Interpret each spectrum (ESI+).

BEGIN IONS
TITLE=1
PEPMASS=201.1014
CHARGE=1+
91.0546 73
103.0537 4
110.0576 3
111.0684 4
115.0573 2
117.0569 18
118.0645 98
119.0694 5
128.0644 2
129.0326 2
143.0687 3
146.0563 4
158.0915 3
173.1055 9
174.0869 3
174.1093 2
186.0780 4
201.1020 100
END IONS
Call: C12H13N2O+; most likely C12H12N2O as [M+H]+. No structure assigned. RT 4.9 min.
Ranked candidates for C12H12N2O [M+H]+: 4-benzylidene-2-ethyl-1H-imidazol-5-one, CCC1=NC(=Cc2ccccc2)C(=O)N1 0.34; 2-benzylidene-5-methyliminopyrrolidin-3-one, CN=C1CC(=O)C(=Cc2ccccc2)N1 0.12; 5-benzylidene-2,3-dimethylimidazol-4-one, CC1=NC(=Cc2ccccc2)C(=O)N1C 0.05; none of these 0.49
Peak formulas, by exact mass: 91.0546 = C7H7+; 103.0537 = C8H7+; 118.0645 = C8H8N+; 173.1055 = C11H13N2+; 201.1020 = C12H13N2O+ (precursor)

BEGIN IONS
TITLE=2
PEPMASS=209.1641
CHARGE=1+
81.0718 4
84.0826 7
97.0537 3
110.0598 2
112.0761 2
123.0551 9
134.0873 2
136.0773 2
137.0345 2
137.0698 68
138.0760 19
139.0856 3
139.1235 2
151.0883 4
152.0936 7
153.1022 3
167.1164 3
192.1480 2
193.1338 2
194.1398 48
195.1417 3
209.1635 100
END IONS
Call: C12H21N2O+; most likely C12H20N2O as [M+H]+. No structure assigned. RT 4.9 min.
Peak formulas, by exact mass: 123.0551 = C6H7N2O+; 137.0698 = C7H9N2O+; 153.1022 = C8H13N2O+; 167.1164 = C9H15N2O+; 209.1635 = C12H21N2O+ (precursor)

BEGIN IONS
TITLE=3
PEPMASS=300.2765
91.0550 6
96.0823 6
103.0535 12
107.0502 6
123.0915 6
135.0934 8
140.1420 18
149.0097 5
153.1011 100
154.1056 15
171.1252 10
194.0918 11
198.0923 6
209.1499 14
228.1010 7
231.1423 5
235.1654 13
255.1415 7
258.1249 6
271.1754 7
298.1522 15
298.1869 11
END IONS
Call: Unknown. RT 5.0 min.

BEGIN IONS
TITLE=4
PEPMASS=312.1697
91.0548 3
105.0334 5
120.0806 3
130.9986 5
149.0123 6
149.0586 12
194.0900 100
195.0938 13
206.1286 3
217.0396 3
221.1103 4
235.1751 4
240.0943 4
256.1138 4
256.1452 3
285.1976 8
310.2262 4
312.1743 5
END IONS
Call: No confident match or formula. RT 5.4 min.

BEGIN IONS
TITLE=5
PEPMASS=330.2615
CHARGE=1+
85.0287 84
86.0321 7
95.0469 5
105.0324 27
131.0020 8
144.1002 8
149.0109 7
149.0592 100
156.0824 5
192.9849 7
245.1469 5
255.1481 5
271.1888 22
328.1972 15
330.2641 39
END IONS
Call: CAR 11:0, C18H35NO4, [M+H]+; acylcarnitine by its class-specific fragments. RT 5.6 min.
Peak formulas, by exact mass: 85.0287 = C4H5O2+; 95.0469 = C6H7O+; 105.0324 = C7H5O+; 144.1002 = C7H14NO2+; 149.0592 = C9H9O2+; 271.1888 = C15H27O4+; 330.2641 = C18H36NO4+ (precursor)

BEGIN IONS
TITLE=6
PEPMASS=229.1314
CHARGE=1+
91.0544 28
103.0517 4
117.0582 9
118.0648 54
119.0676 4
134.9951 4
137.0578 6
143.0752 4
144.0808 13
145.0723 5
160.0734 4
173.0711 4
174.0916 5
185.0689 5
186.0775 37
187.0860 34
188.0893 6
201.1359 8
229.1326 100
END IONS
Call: C14H17N2O+; most likely C14H16N2O as [M+H]+. No structure assigned. RT 5.8 min.
Ranked candidates for C14H16N2O [M+H]+: 4-benzylidene-2-(2-methylpropyl)-1H-imidazol-5-one, CC(C)CC1=NC(=Cc2ccccc2)C(=O)N1 0.19; none of these 0.81
Peak formulas, by exact mass: 91.0544 = C7H7+; 118.0648 = C8H8N+; 144.0808 = C10H10N+; 160.0734 = C10H10NO+; 173.0711 = C10H9N2O+; 174.0916 = C11H12NO+; 185.0689 = C11H9N2O+; 187.0860 = C11H11N2O+; 201.1359 = C13H17N2+; 229.1326 = C14H17N2O+ (precursor)

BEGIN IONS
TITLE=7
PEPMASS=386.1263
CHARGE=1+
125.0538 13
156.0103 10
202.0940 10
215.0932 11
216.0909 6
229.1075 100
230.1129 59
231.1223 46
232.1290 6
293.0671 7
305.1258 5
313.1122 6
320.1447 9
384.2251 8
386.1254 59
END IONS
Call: C18H20N5O3S+; most likely C18H19N5O3S as [M+H]+. No structure assigned. RT 5.9 min.
Ranked candidates for C18H19N5O3S [M+H]+: Nc1ccc(S(=O)(=O)Nc2nc3ccccc3nc2N2CCOCC2)cc1 0.11; none of these 0.89
Peak formulas, by exact mass: 156.0103 = C6H6NO2S+; 216.0909 = C7H14N5OS+; 229.1075 = C12H13N4O+; 231.1223 = C12H15N4O+; 313.1122 = C16H17N4OS+; 386.1254 = C18H20N5O3S+ (precursor)

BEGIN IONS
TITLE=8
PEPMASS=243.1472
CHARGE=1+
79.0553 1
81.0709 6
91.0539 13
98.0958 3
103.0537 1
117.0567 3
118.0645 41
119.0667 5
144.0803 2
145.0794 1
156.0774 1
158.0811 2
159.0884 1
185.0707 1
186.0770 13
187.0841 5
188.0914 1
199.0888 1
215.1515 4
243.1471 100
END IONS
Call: C15H19N2O+; most likely C15H18N2O as [M+H]+. No structure assigned. RT 6.3 min.
Ranked candidates for C15H18N2O [M+H]+: CC(C)CCC1=NC(=Cc2ccccc2)C(=O)N1 (in silico) 0.10; none of these 0.90
Peak formulas, by exact mass: 81.0709 = C6H9+; 91.0539 = C7H7+; 98.0958 = C6H12N+; 118.0645 = C8H8N+; 144.0803 = C10H10N+; 187.0841 = C11H11N2O+; 215.1515 = C14H19N2+; 243.1471 = C15H19N2O+ (precursor)

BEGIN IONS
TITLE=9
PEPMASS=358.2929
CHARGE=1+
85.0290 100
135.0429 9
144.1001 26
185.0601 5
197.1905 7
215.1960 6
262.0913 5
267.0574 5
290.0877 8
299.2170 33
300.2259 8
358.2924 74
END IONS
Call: [M+H]+ of CAR 13:0, C20H39NO4 (rule-based lipid annotation). RT 6.3 min.
Peak formulas, by exact mass: 85.0290 = C4H5O2+; 135.0429 = C8H7O2+; 144.1001 = C7H14NO2+; 197.1905 = C13H25O+; 299.2170 = C17H31O4+; 358.2924 = C20H40NO4+ (precursor)

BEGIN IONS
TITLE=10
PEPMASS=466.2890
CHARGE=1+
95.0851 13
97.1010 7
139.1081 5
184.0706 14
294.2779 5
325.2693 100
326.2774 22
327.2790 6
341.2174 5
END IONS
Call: The ion is C22H45NO7P+. Likely class: Glycerophospholipids. RT 6.8 min.
Peak formulas, by exact mass: 95.0851 = C7H11+; 97.1010 = C7H13+; 184.0706 = C5H15NO4P+; 294.2779 = C19H36NO+; 325.2693 = C20H37O3+

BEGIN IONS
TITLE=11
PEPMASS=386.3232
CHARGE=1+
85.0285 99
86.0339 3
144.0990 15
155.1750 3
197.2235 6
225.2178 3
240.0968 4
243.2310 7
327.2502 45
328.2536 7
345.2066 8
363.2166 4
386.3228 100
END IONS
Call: [M+H]+ of CAR 15:0, C22H43NO4 (rule-based lipid annotation). RT 7.0 min.
Peak formulas, by exact mass: 85.0285 = C4H5O2+; 197.2235 = C14H29+; 243.2310 = C15H31O2+; 327.2502 = C19H35O4+; 386.3228 = C22H44NO4+ (precursor)

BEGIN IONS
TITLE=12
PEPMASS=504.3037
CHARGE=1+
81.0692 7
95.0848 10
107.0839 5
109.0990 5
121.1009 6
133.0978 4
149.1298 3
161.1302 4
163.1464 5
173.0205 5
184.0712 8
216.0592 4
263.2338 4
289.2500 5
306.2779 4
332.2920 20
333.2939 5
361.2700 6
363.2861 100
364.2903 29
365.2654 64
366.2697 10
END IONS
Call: The ion is C25H47NO7P+. Likely class: Glycerophospholipids. RT 7.0 min.
Peak formulas, by exact mass: 81.0692 = C6H9+; 95.0848 = C7H11+; 107.0839 = C8H11+; 109.0990 = C8H13+; 121.1009 = C9H13+; 163.1464 = C12H19+; 184.0712 = C5H15NO4P+; 289.2500 = C20H33O+; 306.2779 = C20H36NO+; 332.2920 = C22H38NO+; 361.2700 = C23H37O3+; 363.2861 = C23H39O3+; 365.2654 = C22H37O4+

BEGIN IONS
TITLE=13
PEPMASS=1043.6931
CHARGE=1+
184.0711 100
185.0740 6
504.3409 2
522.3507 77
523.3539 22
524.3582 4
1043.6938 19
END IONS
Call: The ion is C52H105N2O14P2+. RT 7.1 min.
Peak formulas, by exact mass: 184.0711 = C5H15NO4P+; 1043.6938 = C52H105N2O14P2+ (precursor)

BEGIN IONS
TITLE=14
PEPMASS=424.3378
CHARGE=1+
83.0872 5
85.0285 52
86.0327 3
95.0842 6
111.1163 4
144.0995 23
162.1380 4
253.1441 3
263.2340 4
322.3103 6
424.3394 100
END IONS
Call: The ion is C25H46NO4+. RT 7.2 min.
Peak formulas, by exact mass: 85.0285 = C4H5O2+; 95.0842 = C7H11+; 111.1163 = C8H15+; 144.0995 = C7H14NO2+; 253.1441 = C14H21O4+; 263.2340 = C18H31O+; 322.3103 = C21H40NO+; 424.3394 = C25H46NO4+ (precursor)

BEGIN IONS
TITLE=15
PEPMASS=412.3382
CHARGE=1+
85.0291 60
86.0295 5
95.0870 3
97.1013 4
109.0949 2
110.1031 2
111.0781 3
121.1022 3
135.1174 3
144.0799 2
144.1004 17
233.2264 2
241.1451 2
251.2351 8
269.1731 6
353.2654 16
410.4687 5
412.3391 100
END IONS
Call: Fragments are those of a acylcarnitine. Mass fits CAR 17:1, C24H45NO4, as [M+H]+. RT 7.3 min.
Peak formulas, by exact mass: 85.0291 = C4H5O2+; 97.1013 = C7H13+; 111.0781 = C7H11O+; 121.1022 = C9H13+; 135.1174 = C10H15+; 144.1004 = C7H14NO2+; 233.2264 = C17H29+; 241.1451 = C13H21O4+; 251.2351 = C17H31O+; 269.1731 = C15H25O4+; 353.2654 = C21H37O4+; 412.3391 = C24H46NO4+ (precursor)

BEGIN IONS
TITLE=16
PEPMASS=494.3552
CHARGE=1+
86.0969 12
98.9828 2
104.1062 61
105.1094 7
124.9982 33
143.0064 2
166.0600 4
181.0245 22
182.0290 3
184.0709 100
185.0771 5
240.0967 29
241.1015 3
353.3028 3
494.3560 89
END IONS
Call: C25H53NO6P+; most likely C25H52NO6P as [M+H]+. No structure assigned. Likely class: Glycerophospholipids. RT 7.4 min.
Peak formulas, by exact mass: 86.0969 = C5H12N+; 104.1062 = C5H14NO+; 124.9982 = C2H6O4P+; 166.0600 = C5H13NO3P+; 181.0245 = C5H10O5P+; 184.0709 = C5H15NO4P+; 240.0967 = C8H19NO5P+; 494.3560 = C25H53NO6P+ (precursor)

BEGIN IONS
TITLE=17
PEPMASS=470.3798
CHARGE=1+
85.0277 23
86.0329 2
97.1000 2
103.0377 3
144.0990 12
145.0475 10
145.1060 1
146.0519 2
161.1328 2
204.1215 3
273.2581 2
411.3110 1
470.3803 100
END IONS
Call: Level 3: CAR 20:1;O | C27H51NO5 | [M+H]+. Only the carbons, unsaturation and extra oxygens of the chain are known. RT 7.5 min.
Peak formulas, by exact mass: 85.0277 = C4H5O2+; 97.1000 = C7H13+; 103.0377 = C4H7O3+; 145.0475 = C6H9O4+; 161.1328 = C12H17+; 204.1215 = C9H18NO4+; 411.3110 = C24H43O5+; 470.3803 = C27H52NO5+ (precursor)

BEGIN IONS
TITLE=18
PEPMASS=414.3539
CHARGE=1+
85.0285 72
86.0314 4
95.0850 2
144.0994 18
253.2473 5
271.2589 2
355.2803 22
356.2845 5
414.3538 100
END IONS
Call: Lipid: CAR 17:0 (C24H47NO4, [M+H]+). RT 7.7 min.
Peak formulas, by exact mass: 85.0285 = C4H5O2+; 144.0994 = C7H14NO2+; 355.2803 = C21H39O4+; 414.3538 = C24H48NO4+ (precursor)

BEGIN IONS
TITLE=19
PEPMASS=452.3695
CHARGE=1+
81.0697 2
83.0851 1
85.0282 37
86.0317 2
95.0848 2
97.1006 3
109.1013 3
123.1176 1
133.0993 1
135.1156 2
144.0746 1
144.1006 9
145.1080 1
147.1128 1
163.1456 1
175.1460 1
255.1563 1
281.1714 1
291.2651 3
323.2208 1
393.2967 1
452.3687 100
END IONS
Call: [M+H]+ of CAR 20:2, C27H49NO4 (rule-based lipid annotation). RT 7.7 min.
Peak formulas, by exact mass: 81.0697 = C6H9+; 85.0282 = C4H5O2+; 95.0848 = C7H11+; 97.1006 = C7H13+; 109.1013 = C8H13+; 135.1156 = C10H15+; 144.1006 = C7H14NO2+; 291.2651 = C20H35O+; 452.3687 = C27H50NO4+ (precursor)

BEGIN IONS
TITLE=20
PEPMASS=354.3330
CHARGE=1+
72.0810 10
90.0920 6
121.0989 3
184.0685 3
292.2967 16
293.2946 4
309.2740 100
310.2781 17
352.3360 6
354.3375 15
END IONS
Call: C22H44NO2+; most likely C22H43NO2 as [M+H]+. No structure assigned. Likely class: Fatty Acyls. RT 7.8 min.
Ranked candidates for C22H43NO2 [M+H]+: 2-(dimethylamino)ethyl (Z)-octadec-9-enoate, CCCCCCCCC=CCCCCCCCC(=O)OCCN(C)C 0.18; 1-(dimethylamino)ethyl (Z)-octadec-9-enoate, CCCCCCCCC=CCCCCCCCC(=O)OC(C)N(C)C 0.09; none of these 0.73
Peak formulas, by exact mass: 72.0810 = C4H10N+; 90.0920 = C4H12NO+; 292.2967 = C20H38N+; 309.2740 = C20H37O2+

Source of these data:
Source given for the study: food metagenome
Mass spectrometer: maXis
Run details: extract: ethanol-water (19:1); method: C18 reverse phase UHPLC, ESI positive, Bruker maXis impact HD; material: Beef_shortribs_cooked_NS_as_to_fat_eaten; setting: solid material, frozen
Study: GFOP - Food - Beverage - Data set 1
MassIVE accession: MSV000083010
